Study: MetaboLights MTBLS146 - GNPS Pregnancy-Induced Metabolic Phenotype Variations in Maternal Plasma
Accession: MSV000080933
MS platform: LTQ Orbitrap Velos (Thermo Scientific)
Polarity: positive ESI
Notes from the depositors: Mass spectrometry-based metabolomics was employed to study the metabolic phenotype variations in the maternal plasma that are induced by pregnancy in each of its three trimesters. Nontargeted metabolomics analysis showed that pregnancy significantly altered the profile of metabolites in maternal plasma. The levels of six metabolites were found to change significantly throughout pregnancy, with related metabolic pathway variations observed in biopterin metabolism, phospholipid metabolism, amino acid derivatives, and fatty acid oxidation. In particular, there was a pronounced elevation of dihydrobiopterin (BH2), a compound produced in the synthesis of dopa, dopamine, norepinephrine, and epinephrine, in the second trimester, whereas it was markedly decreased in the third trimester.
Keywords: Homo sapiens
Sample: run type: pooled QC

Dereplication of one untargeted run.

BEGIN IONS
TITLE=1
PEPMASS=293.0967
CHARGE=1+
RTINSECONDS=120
247.1370 10
160.0593 100 C6H10NO4+ from *CCN(CC(=O)O)CC(=O)O
132.0932 16
END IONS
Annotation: EDTA, O=C(O)CN(CCN(CC(=O)O)CC(=O)O)CC(=O)O; C10H16N2O8, [M+H]+. No standard was run. Estimated probability 0.96.
Ranked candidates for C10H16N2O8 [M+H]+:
- EDTA, O=C(O)CN(CCN(CC(=O)O)CC(=O)O)CC(=O)O, p=0.96
- not listed, p=0.04

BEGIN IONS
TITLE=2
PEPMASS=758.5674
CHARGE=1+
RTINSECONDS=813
700.5137 2
699.5605 6
698.5579 7
697.5482 3
577.4926 2
576.5001 10 C36H66NO4+
575.5300 27
574.5288 6 C34H73NO3P+
522.3604 2
521.2628 6
520.3150 18
504.2860 6
503.3036 21
502.3434 71
498.3729 5 C28H53NO4P+
497.3340 29
496.3437 100 C24H51NO7P+
479.3315 12
478.3603 37
443.3533 2
END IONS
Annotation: [M+H]+ of PC 34:2, C42H80NO8P. Estimated probability 0.93.
